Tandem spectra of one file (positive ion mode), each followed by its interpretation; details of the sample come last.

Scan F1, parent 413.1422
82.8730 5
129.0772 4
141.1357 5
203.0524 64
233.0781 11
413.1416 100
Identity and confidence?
The ion is C17H26NaO10+. (p = 0.94). RT = 3.2 min.
Peak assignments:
  m/z 203.0524 C6H12NaO6+
  m/z 233.0781 C11H14NaO4+
  m/z 413.1416 C17H26NaO10+ (precursor)

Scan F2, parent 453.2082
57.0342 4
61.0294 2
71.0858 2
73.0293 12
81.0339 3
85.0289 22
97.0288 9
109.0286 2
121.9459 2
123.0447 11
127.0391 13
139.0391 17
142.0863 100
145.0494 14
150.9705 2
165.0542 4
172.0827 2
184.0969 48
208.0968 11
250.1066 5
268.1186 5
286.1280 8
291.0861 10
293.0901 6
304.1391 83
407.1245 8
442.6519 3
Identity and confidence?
Ion C18H33N2O11+, likely [M+NH4]+ of C18H29NO11; structure open. (p = 0.97). RT = 3.5 min.
Peak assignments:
  m/z 73.0293 C3H5O2+
  m/z 85.0289 C4H5O2+
  m/z 97.0288 C5H5O2+
  m/z 123.0447 C7H7O2+
  m/z 127.0391 C6H7O3+
  m/z 139.0391 C7H7O3+
  m/z 142.0863 C7H12NO2+
  m/z 145.0494 C6H9O4+
  m/z 184.0969 C9H14NO3+
  m/z 208.0968 C11H14NO3+
  m/z 286.1280 C13H20NO6+
  m/z 291.0861 C15H15O6+
  m/z 304.1391 C13H22NO7+

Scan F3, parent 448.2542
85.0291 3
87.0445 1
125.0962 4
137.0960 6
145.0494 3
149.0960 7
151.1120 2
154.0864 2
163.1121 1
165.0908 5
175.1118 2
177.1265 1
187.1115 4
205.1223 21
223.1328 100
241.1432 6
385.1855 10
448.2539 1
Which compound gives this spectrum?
Ion C21H38NO9+, likely [M+NH4]+ of C21H34O9; structure open. (p = 0.98). RT = 3.8 min.
Peak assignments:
  m/z 137.0960 C9H13O+
  m/z 149.0960 C10H13O+
  m/z 165.0908 C10H13O2+
  m/z 187.1115 C13H15O+
  m/z 205.1223 C13H17O2+
  m/z 223.1328 C13H19O3+
  m/z 241.1432 C13H21O4+
  m/z 385.1855 C19H29O8+ (C2H9NO lost)
  m/z 448.2539 C21H38NO9+ (precursor)

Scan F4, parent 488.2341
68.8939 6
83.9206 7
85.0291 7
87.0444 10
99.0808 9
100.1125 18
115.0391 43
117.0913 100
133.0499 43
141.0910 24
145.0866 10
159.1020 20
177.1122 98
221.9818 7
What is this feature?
The ion is C19H38NO13+. Class: Fatty Acyls. (p = 0.99). RT = 3.9 min.
Peak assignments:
  m/z 85.0291 C4H5O2+
  m/z 87.0444 C4H7O2+
  m/z 99.0808 C6H11O+
  m/z 115.0391 C5H7O3+
  m/z 117.0913 C6H13O2+
  m/z 133.0499 C5H9O4+
  m/z 141.0910 C8H13O2+
  m/z 145.0866 C7H13O3+
  m/z 159.1020 C8H15O3+
  m/z 177.1122 C8H17O4+

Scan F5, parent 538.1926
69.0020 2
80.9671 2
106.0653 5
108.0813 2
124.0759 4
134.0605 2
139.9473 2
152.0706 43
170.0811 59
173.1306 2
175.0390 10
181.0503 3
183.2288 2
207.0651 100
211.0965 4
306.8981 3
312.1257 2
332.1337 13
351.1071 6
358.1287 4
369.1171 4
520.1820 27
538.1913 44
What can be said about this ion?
The ion is C25H32NO12+. (p = 0.99). RT = 3.9 min.
Peak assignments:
  m/z 106.0653 C7H8N+
  m/z 124.0759 C7H10NO+
  m/z 152.0706 C8H10NO2+
  m/z 170.0811 C8H12NO3+
  m/z 175.0390 C10H7O3+
  m/z 207.0651 C11H11O4+
  m/z 211.0965 C11H15O4+
  m/z 332.1337 C14H22NO8+
  m/z 351.1071 C17H19O8+
  m/z 520.1820 C25H30NO11+ (H2O lost)
  m/z 538.1913 C25H32NO12+ (precursor)

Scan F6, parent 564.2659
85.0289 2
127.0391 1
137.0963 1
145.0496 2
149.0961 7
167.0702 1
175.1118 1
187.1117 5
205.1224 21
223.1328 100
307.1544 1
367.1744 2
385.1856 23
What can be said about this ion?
Ion C25H42NO13+, likely [M+NH4]+ of C25H38O13; structure open. (p = 0.99). RT = 4.0 min.
Peak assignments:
  m/z 149.0961 C10H13O+
  m/z 187.1117 C13H15O+
  m/z 205.1224 C13H17O2+
  m/z 223.1328 C13H19O3+
  m/z 385.1856 C19H29O8+

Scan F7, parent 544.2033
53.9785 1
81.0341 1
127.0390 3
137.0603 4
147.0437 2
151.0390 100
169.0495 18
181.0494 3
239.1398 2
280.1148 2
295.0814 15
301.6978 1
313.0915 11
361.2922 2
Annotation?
Ion C24H34NO13+, likely [M+NH4]+ of C24H30O13; structure open. Class: Tannins. (p = 0.99). RT = 4.1 min.
Peak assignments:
  m/z 151.0390 C8H7O3+
  m/z 169.0495 C8H9O4+
  m/z 295.0814 C14H15O7+
  m/z 313.0915 C14H17O8+
Structure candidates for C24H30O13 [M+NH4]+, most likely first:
  COc1cc(C(=O)OCC2OC(Oc3ccc(C(O)C(O)CO)cc3OC)C(O)C(O)C2O)ccc1O (in silico), p=13%
  COc1cc(C(=O)OCC2OC(OC(CO)C(O)c3ccc(O)c(OC)c3)C(O)C(O)C2O)ccc1O (in silico), p=8%
  COc1cc(C(=O)OCC2OC(OCC(O)C(O)c3ccc(O)c(OC)c3)C(O)C(O)C2O)ccc1O, p=5%
  COc1cc(C(=O)OCC2OC(OC34CC5C6(O)CC3(C)OC(O6)C54CO)C(O)C(O)C2O)ccc1O, p=3%
  other, p=71%

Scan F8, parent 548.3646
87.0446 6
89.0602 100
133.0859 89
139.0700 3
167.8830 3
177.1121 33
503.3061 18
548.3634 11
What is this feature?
Ion C24H54NO12+, likely [M+NH4]+ of C24H50O12; structure open. (p = 0.94). RT = 4.1 min.
Peak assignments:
  m/z 87.0446 C4H7O2+
  m/z 89.0602 C4H9O2+
  m/z 133.0859 C6H13O3+
  m/z 177.1121 C8H17O4+
  m/z 503.3061 C22H47O12+ (C2H7N lost)
  m/z 548.3634 C24H54NO12+ (precursor)
Structure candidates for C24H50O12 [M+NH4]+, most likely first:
  CCOCCOCCOCCOCCOCCOCCOCCOCCOCCOCCOCCO (in silico), p=13%
  other, p=87%

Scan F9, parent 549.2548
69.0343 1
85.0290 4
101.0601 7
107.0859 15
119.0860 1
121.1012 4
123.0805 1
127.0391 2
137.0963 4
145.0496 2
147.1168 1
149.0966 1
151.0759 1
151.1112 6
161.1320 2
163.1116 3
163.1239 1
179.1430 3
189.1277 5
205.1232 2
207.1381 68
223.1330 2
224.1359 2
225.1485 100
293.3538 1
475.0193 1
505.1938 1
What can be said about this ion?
The ion is C25H41O13+. (p = 1.00). RT = 4.2 min.
Peak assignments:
  m/z 85.0290 C4H5O2+
  m/z 101.0601 C5H9O2+
  m/z 107.0859 C8H11+
  m/z 151.1112 C10H15O+
  m/z 189.1277 C13H17O+
  m/z 207.1381 C13H19O2+
  m/z 225.1485 C13H21O3+

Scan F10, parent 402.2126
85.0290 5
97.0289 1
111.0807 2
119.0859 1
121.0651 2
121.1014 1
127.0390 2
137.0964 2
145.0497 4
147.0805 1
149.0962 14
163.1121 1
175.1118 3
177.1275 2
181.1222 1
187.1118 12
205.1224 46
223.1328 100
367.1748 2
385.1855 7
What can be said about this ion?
Ion C19H32NO8+, likely [M+NH4]+ of C19H28O8; structure open. (p = 0.99). RT = 4.3 min.
Peak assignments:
  m/z 85.0290 C4H5O2+
  m/z 145.0497 C6H9O4+
  m/z 149.0962 C10H13O+
  m/z 187.1118 C13H15O+
  m/z 205.1224 C13H17O2+
  m/z 223.1328 C13H19O3+
  m/z 385.1855 C19H29O8+ (NH3 lost)

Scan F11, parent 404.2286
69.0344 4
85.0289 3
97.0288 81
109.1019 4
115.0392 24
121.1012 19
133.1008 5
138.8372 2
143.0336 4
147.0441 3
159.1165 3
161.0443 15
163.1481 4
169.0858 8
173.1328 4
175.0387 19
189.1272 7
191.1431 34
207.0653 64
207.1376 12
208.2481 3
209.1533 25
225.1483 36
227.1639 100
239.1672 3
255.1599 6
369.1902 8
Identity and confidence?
Ion C19H34NO8+, likely [M+NH4]+ of C19H30O8; structure open. (p = 0.97). RT = 4.7 min.
Peak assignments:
  m/z 69.0344 C4H5O+
  m/z 97.0288 C5H5O2+
  m/z 115.0392 C5H7O3+
  m/z 121.1012 C9H13+
  m/z 133.1008 C10H13+
  m/z 143.0336 C6H7O4+
  m/z 161.0443 C6H9O5+
  m/z 163.1481 C12H19+
  m/z 169.0858 C9H13O3+
  m/z 173.1328 C13H17+
  m/z 175.0387 C10H7O3+
  m/z 189.1272 C13H17O+
  m/z 191.1431 C13H19O+
  m/z 207.0653 C11H11O4+
  m/z 207.1376 C13H19O2+
  m/z 209.1533 C13H21O2+
  m/z 225.1483 C13H21O3+
  m/z 227.1639 C13H23O3+
  m/z 255.1599 C14H23O4+
  m/z 369.1902 C19H29O7+ (H2O + NH3 lost)

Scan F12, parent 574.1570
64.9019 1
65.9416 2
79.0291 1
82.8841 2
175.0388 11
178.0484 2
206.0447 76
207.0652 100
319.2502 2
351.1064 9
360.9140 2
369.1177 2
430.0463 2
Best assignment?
Ion C27H28NO13+, likely [M+H]+ of C27H27NO13; structure open. Class: Organooxygen compounds. (p = 0.98). RT = 4.8 min.
Peak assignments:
  m/z 175.0388 C10H7O3+
  m/z 206.0447 C10H8NO4+
  m/z 207.0652 C11H11O4+

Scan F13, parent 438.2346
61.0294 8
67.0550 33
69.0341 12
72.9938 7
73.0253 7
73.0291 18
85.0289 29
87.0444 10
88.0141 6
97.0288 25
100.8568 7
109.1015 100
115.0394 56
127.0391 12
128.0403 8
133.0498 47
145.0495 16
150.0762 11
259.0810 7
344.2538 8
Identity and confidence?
Ion C19H36NO10+, likely [M+NH4]+ of C19H32O10; structure open. Class: Fatty Acyls. (p = 0.97). RT = 4.8 min.
Peak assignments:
  m/z 61.0294 C2H5O2+
  m/z 67.0550 C5H7+
  m/z 69.0341 C4H5O+
  m/z 73.0291 C3H5O2+
  m/z 85.0289 C4H5O2+
  m/z 87.0444 C4H7O2+
  m/z 97.0288 C5H5O2+
  m/z 109.1015 C8H13+
  m/z 115.0394 C5H7O3+
  m/z 127.0391 C6H7O3+
  m/z 133.0498 C5H9O4+
  m/z 145.0495 C6H9O4+
  m/z 150.0762 C5H12NO4+
Structure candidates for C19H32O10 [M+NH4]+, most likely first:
  C=CC(CCC=CC)OC1OC(COC2OCC(O)C(O)C2O)C(O)C(O)C1O (in silico), p=13%
  other, p=87%

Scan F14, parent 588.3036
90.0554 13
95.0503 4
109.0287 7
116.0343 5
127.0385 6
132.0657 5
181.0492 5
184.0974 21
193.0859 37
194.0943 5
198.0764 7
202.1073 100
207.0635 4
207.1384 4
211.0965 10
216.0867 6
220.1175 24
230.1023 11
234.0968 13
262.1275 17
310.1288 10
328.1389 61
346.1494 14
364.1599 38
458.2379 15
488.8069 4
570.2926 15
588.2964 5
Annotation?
The ion is C28H46NO12+. (p = 0.95). RT = 4.9 min.
Peak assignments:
  m/z 90.0554 C3H8NO2+
  m/z 109.0287 C6H5O2+
  m/z 116.0343 C4H6NO3+
  m/z 127.0385 C6H7O3+
  m/z 132.0657 C5H10NO3+
  m/z 181.0492 C9H9O4+
  m/z 184.0974 C9H14NO3+
  m/z 193.0859 C11H13O3+
  m/z 198.0764 C9H12NO4+
  m/z 202.1073 C9H16NO4+
  m/z 211.0965 C11H15O4+
  m/z 216.0867 C9H14NO5+
  m/z 220.1175 C9H18NO5+
  m/z 230.1023 C10H16NO5+
  m/z 234.0968 C9H16NO6+
  m/z 310.1288 C15H20NO6+
  m/z 328.1389 C15H22NO7+
  m/z 346.1494 C15H24NO8+
  m/z 364.1599 C15H26NO9+
  m/z 458.2379 C22H36NO9+
  m/z 570.2926 C28H44NO11+ (H2O lost)
  m/z 588.2964 C28H46NO12+ (precursor)

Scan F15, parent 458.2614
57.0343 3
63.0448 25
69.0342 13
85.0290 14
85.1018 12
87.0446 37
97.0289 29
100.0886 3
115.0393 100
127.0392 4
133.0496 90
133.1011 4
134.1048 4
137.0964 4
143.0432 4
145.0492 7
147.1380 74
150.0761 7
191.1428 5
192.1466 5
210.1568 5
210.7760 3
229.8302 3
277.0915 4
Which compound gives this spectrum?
Ion C19H40NO11+, likely [M+NH4]+ of C19H36O11; structure open. (p = 0.97). RT = 5.0 min.
Peak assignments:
  m/z 63.0448 C2H7O2+
  m/z 69.0342 C4H5O+
  m/z 85.0290 C4H5O2+
  m/z 85.1018 C6H13+
  m/z 87.0446 C4H7O2+
  m/z 97.0289 C5H5O2+
  m/z 115.0393 C5H7O3+
  m/z 127.0392 C6H7O3+
  m/z 133.0496 C5H9O4+
  m/z 137.0964 C9H13O+
  m/z 145.0492 C6H9O4+
  m/z 147.1380 C8H19O2+
  m/z 150.0761 C5H12NO4+
  m/z 191.1428 C13H19O+

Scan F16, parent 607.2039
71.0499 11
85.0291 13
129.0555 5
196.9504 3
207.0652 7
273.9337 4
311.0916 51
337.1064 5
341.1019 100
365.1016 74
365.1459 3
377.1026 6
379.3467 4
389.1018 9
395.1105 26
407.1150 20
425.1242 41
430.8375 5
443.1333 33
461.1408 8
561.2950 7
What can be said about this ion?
Neutral formula C29H34O14 ([M+H]+); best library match embinin, SMILES O=c1cc(-c2ccc(OC)cc2)oc2cc(OC)c(C3OC(CO)C(O)C(O)C3OC3OC(C)C(O)C(O)C3O)c(O)c12. Isomers are not excluded. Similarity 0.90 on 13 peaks. RT = 5.1 min.
Peak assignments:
  m/z 71.0499 C4H7O+
  m/z 85.0291 C4H5O2+
  m/z 129.0555 C6H9O3+
  m/z 311.0916 C18H15O5+
  m/z 337.1064 C20H17O5+
  m/z 341.1019 C19H17O6+
  m/z 365.1016 C21H17O6+
  m/z 425.1242 C23H21O8+
  m/z 443.1333 C23H23O9+

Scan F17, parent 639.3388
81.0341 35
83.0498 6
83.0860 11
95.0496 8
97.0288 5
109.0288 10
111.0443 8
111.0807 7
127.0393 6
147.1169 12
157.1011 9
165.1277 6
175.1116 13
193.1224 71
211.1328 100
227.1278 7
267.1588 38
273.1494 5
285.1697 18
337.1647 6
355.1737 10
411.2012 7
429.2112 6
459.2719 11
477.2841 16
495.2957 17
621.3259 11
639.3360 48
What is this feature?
Best ion formula, uncertain: C33H51O12+. This ion alone may not settle the call. (p = 0.59). RT = 5.5 min.
Peak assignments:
  m/z 81.0341 C5H5O+
  m/z 83.0498 C5H7O+
  m/z 83.0860 C6H11+
  m/z 95.0496 C6H7O+
  m/z 97.0288 C5H5O2+
  m/z 109.0288 C6H5O2+
  m/z 111.0443 C6H7O2+
  m/z 111.0807 C7H11O+
  m/z 127.0393 C6H7O3+
  m/z 147.1169 C11H15+
  m/z 157.1011 C12H13+
  m/z 165.1277 C11H17O+
  m/z 175.1116 C12H15O+
  m/z 193.1224 C12H17O2+
  m/z 211.1328 C12H19O3+
  m/z 227.1278 C12H19O4+
  m/z 267.1588 C15H23O4+
  m/z 273.1494 C17H21O3+
  m/z 285.1697 C15H25O5+
  m/z 337.1647 C18H25O6+
  m/z 411.2012 C21H31O8+
  m/z 429.2112 C21H33O9+
  m/z 477.2841 C27H41O7+
  m/z 495.2957 C27H43O8+
  m/z 621.3259 C33H49O11+ (H2O lost)
  m/z 639.3360 C33H51O12+ (precursor)

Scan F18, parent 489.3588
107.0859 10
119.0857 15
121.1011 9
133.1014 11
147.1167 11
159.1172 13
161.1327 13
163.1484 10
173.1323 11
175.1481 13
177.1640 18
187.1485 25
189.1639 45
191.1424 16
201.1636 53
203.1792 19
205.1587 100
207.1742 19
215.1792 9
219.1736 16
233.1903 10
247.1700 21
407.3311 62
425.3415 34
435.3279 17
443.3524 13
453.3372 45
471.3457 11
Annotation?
Tentative: euscaphic acid (C30H48O5, [M+H]+), CC1CCC2(C(=O)O)CCC3(C)C(=CCC4C5(C)CC(O)C(O)C(C)(C)C5CCC43C)C2C1(C)O, or a close isomer. Ambiguous: arjunic acid (CC1(C)CCC2(C(=O)O)CCC3(C)C(=CCC4C5(C)CC(O)C(O)C(C)(C)C5CCC43C)C2C1O) fits too. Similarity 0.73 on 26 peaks. RT = 5.7 min.
Peak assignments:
  m/z 107.0859 C8H11+
  m/z 119.0857 C9H11+
  m/z 121.1011 C9H13+
  m/z 133.1014 C10H13+
  m/z 147.1167 C11H15+
  m/z 159.1172 C12H15+
  m/z 161.1327 C12H17+
  m/z 173.1323 C13H17+
  m/z 175.1481 C13H19+
  m/z 177.1640 C13H21+
  m/z 187.1485 C14H19+
  m/z 189.1639 C14H21+
  m/z 201.1636 C15H21+
  m/z 205.1587 C14H21O+
  m/z 207.1742 C14H23O+
  m/z 219.1736 C15H23O+
  m/z 407.3311 C29H43O+ (CH6O4 lost)
  m/z 425.3415 C29H45O2+ (CH2O2 + H2O lost)
  m/z 443.3524 C29H47O3+ (CH2O2 lost)
  m/z 453.3372 C30H45O3+ (2 H2O lost)

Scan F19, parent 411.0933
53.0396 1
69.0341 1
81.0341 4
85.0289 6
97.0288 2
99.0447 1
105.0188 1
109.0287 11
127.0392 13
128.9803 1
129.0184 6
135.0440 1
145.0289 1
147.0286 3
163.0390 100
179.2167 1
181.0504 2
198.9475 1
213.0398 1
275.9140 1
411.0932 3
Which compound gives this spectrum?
The ion is C18H19O11+. (p = 0.99). RT = 5.8 min.
Peak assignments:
  m/z 85.0289 C4H5O2+
  m/z 109.0287 C6H5O2+
  m/z 127.0392 C6H7O3+
  m/z 129.0184 C5H5O4+
  m/z 163.0390 C9H7O3+
  m/z 411.0932 C18H19O11+ (precursor)

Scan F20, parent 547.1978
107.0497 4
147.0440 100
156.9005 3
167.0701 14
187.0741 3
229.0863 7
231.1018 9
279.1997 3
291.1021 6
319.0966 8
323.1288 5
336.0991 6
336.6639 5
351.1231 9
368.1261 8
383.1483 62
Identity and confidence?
The ion is C31H31O9+. (p = 0.92). RT = 5.9 min.
Peak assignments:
  m/z 147.0440 C9H7O2+
  m/z 167.0701 C9H11O3+
  m/z 229.0863 C14H13O3+
  m/z 231.1018 C14H15O3+
  m/z 291.1021 C19H15O3+
  m/z 319.0966 C20H15O4+
  m/z 323.1288 C20H19O4+
  m/z 351.1231 C21H19O5+
  m/z 383.1483 C22H23O6+

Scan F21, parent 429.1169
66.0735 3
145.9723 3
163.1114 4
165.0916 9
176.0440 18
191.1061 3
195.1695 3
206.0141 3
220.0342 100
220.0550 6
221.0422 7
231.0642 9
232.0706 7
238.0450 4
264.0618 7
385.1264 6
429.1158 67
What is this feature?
Ion C20H22NaO9+, likely [M+Na]+ of C20H22O9; structure open. (p = 0.92). RT = 6.1 min.
Peak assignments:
  m/z 165.0916 C10H13O2+
  m/z 176.0440 C8H9NaO3+•
  m/z 220.0342 C9H9NaO5+•
  m/z 221.0422 C9H10NaO5+
  m/z 385.1264 C19H22NaO7+ (CO2 lost)
  m/z 429.1158 C20H22NaO9+ (precursor)
Structure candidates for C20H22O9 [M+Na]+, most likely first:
  COc1cc(C(=O)C(C)Oc2c(OC)cc(C(=O)O)cc2OC)cc(OC)c1O (in silico), p=7%
  COc1ccc(C(=O)C(CO)Oc2c(OC)cc(C(=O)O)cc2OC)cc1OC (in silico), p=3%
  other, p=90%

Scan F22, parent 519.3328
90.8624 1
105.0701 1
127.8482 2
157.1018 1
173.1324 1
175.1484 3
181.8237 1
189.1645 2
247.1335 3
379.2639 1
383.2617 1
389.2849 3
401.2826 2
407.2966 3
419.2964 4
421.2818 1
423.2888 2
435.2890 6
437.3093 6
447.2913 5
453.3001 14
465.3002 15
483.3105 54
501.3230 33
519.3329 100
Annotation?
The ion is C30H47O7+. (p = 0.99). RT = 6.1 min.
Peak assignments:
  m/z 175.1484 C13H19+
  m/z 247.1335 C15H19O3+
  m/z 389.2849 C28H37O+
  m/z 435.2890 C29H39O3+ (CH8O4 lost)
  m/z 447.2913 C30H39O3+ (H8O4 lost)
  m/z 453.3001 C29H41O4+ (CH6O3 lost)
  m/z 465.3002 C30H41O4+ (3 H2O lost)
  m/z 483.3105 C30H43O5+ (2 H2O lost)
  m/z 501.3230 C30H45O6+ (H2O lost)
  m/z 519.3329 C30H47O7+ (precursor)

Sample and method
Species: Theobroma cacao
Mass spectrometer: Orbitrap Fusion
Material: leaf
Setting: botanical garden, adult live plants
Dataset: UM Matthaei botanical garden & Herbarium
